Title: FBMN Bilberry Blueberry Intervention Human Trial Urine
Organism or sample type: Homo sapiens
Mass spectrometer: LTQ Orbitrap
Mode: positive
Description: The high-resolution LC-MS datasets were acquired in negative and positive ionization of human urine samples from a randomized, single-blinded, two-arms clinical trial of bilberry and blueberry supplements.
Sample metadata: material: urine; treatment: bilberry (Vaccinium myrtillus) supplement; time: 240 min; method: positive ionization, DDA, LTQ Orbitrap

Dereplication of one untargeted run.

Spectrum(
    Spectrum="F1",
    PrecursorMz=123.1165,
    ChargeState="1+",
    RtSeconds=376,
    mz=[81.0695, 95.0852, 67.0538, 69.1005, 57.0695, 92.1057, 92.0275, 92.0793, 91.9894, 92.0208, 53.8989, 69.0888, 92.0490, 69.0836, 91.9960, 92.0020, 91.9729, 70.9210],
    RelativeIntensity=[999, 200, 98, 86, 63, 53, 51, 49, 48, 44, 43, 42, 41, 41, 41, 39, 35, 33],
    label=["C6H9+ (loss of C3H6)", "C7H11+ (loss of C2H4)", "C5H7+ (loss of C4H8)", "", "C4H9+ (loss of C5H6)", "", "", "", "", "", "", "", "", "", "", "", "", ""]
)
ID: Composition C9H15+; not identified further.

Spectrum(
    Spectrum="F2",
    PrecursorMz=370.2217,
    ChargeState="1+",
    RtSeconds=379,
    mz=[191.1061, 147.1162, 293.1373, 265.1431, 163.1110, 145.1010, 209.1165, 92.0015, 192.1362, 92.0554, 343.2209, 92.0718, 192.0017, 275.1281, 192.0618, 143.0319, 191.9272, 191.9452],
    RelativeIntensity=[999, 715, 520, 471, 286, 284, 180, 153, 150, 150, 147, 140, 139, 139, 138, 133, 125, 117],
    label=["C12H15O2+", "C11H15+", "C16H21O5+ (loss of C3H11NO)", "C15H21O4+", "C11H15O+", "C11H13+", "C12H17O3+", "", "", "", "", "", "", "C16H19O4+ (loss of C3H13NO2)", "", "", "", ""]
)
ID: Composition C19H32NO6+; not identified further.

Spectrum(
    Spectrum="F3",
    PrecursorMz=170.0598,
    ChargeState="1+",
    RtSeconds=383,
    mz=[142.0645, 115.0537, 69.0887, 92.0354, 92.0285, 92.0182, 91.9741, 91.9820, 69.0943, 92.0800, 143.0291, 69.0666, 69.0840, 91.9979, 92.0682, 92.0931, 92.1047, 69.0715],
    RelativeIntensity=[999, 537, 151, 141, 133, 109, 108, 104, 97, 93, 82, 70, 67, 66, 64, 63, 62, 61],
    label=["C10H8N+ (loss of CO)", "C9H7+ (loss of C2HNO)", "", "", "", "", "", "", "", "", "", "", "", "", "", "", "", ""]
)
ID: Composition C11H8NO+; not identified further.
Ranked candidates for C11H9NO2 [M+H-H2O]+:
- Indoleacrylic acid, O=C(O)C=Cc1c[nH]c2ccccc12, p=30%
- other, p=70%

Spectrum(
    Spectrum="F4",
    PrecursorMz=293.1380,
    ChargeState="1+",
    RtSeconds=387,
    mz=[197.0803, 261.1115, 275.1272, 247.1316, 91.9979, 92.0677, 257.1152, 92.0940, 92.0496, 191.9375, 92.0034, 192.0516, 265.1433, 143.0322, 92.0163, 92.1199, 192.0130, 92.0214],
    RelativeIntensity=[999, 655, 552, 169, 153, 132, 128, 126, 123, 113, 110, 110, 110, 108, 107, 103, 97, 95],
    label=["C10H13O4+ (loss of C6H8O)", "C15H17O4+ (loss of CH4O)", "C16H19O4+ (loss of H2O)", "C15H19O3+ (loss of CH2O2)", "", "", "", "", "", "", "", "", "C15H21O4+ (loss of CO)", "", "", "", "", ""]
)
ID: Composition C16H21O5+; not identified further.
Ranked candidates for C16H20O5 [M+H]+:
- Glomeremophilane B, COC12OC(=O)C(C)=C1CC1(C)C(C)C=CC(=O)C1C2O, p=10%
- COC12CC(C)C3C(=O)C=C(C)C3(O)CC1=C(C)C(=O)O2, p=9%
- other, p=81%

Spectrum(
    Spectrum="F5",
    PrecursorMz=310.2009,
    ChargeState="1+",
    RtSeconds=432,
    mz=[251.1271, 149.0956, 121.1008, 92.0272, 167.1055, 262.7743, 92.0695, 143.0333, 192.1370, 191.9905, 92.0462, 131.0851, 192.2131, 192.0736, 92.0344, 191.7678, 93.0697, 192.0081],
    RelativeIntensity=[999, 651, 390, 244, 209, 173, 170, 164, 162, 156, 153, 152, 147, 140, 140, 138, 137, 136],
    label=["C14H19O4+ (loss of C3H9N)", "C10H13O+", "C9H13+", "", "C10H15O2+", "", "C3H10NO2+", "", "C12H18NO+", "", "", "C10H11+", "", "", "C2H6NO3+", "", "C7H9+", ""]
)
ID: Composition C17H28NO4+; not identified further.

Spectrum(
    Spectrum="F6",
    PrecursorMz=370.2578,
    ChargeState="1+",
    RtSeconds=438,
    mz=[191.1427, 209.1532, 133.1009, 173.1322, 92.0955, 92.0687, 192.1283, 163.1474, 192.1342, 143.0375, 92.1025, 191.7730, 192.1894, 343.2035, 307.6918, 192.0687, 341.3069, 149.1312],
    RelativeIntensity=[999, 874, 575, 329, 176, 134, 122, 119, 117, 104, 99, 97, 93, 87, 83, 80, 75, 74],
    label=["C13H19O+", "C13H21O2+", "C10H13+", "C13H17+", "", "", "", "C12H19+", "", "", "", "", "", "", "", "", "", "C11H17+"]
)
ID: Composition C20H36NO5+; not identified further.

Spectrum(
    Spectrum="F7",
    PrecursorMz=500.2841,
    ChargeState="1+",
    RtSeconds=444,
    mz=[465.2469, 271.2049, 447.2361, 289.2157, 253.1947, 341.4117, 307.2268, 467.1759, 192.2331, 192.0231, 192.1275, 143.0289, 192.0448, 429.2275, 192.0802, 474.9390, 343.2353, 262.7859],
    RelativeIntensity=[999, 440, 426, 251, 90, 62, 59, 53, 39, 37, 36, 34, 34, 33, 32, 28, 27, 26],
    label=["C25H37O8+ (loss of H2O + NH3)", "C19H27O+", "C25H35O7+ (loss of 2 H2O + NH3)", "C19H29O2+", "C19H25+", "", "C19H31O3+", "", "", "", "", "", "", "", "", "", "", ""]
)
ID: C25H42NO9+; most likely C25H38O9 as [M+NH4]+. No structure assigned. Likely class: Steroids and steroid derivatives.
Ranked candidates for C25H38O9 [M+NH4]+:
- 11-beta-hydroxyandrosterone-3-glucuronide, CC12CC(O)C3C(CCC4CC(OC5OC(C(=O)O)C(O)C(O)C5O)CCC43C)C1CCC2=O, p=29%
- CC12CC(O)C3C(CCC4CC(OC(=O)C(O)C(O)C(O)C(O)C=O)CCC43C)C1CCC2=O, p=5%
- other, p=66%

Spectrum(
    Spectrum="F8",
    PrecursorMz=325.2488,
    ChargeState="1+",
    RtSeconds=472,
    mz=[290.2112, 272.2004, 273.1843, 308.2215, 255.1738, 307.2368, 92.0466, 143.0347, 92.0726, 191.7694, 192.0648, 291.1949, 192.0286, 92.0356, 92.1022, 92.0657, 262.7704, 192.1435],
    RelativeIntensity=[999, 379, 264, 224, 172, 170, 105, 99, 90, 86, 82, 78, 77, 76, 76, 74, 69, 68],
    label=["C18H28NO2+ (loss of H2O + NH3)", "C18H26NO+ (loss of 2 H2O + NH3)", "", "C18H30NO3+ (loss of NH3)", "", "C18H31N2O2+ (loss of H2O)", "", "", "", "", "", "", "", "", "", "", "", ""]
)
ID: Composition C18H33N2O3+; not identified further.

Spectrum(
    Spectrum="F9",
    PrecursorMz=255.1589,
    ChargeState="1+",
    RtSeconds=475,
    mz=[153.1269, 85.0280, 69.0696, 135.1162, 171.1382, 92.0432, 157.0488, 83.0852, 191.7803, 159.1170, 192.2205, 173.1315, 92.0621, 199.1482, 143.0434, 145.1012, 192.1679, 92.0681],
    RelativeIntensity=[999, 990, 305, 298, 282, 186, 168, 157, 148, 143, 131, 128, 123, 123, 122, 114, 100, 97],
    label=["C10H17O+", "C4H5O2+", "C5H9+", "C10H15+", "C10H19O2+ (loss of C4H4O2)", "", "C7H9O4+ (loss of C7H14)", "C6H11+", "", "C12H15+ (loss of C2H8O4)", "", "C13H17+ (loss of CH6O4)", "C7H8+•", "", "", "C11H13+", "", ""]
)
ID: Composition C14H23O4+; not identified further.

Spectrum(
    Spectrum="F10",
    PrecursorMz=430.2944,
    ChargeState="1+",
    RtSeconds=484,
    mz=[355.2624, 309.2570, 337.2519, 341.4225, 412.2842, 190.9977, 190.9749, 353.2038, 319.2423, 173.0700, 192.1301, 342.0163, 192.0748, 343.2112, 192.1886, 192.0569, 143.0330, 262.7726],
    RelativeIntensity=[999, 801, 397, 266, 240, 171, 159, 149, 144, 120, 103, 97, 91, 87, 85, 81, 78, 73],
    label=["C24H35O2+ (loss of C2H5NO2)", "C23H33+", "C24H33O+ (loss of C2H7NO3)", "", "C26H38NO3+ (loss of H2O)", "", "", "", "C24H31+", "", "", "", "", "", "", "", "", ""]
)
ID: Composition C26H40NO4+; not identified further.
Ranked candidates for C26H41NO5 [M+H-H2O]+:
- CC(CCC(=O)NCC(=O)O)C1CCC2C3CCC4CC(O)CCC4(C)C3CC(=O)C12C (in silico), p=11%
- other, p=89%

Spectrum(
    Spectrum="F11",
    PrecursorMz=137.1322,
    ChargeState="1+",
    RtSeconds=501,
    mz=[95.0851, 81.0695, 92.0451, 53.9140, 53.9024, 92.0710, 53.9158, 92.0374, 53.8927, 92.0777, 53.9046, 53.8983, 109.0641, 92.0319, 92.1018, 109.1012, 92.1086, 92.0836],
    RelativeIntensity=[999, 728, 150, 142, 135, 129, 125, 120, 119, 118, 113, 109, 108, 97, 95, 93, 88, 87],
    label=["C7H11+ (loss of C3H6)", "C6H9+ (loss of C4H8)", "", "", "", "", "", "", "", "", "", "", "", "", "", "C8H13+ (loss of C2H4)", "", ""]
)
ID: Composition C10H17+; not identified further.
Ranked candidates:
- Camphene, C=C1C2CCC(C2)C1(C)C as [M+H]+, p=6%
- beta-Phellandrene, C=C1C=CC(C(C)C)CC1 as [M+H]+, p=5%
- Fenchol, CC12CCC(C1)C(C)(C)C2O as [M+H-H2O]+, p=5%
- other, p=84%

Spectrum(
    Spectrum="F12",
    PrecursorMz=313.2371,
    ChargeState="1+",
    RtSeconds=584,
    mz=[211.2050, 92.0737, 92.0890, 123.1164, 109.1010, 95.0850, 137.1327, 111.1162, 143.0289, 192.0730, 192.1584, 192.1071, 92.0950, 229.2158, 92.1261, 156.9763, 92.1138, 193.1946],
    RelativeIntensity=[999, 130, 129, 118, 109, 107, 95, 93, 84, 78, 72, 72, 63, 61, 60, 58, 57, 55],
    label=["C14H27O+", "", "", "C9H15+", "C8H13+", "C7H11+", "C10H17+", "C8H15+", "", "", "", "", "", "C14H29O2+ (loss of C4H4O2)", "", "", "", "C14H25+"]
)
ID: Composition C18H33O4+; not identified further.
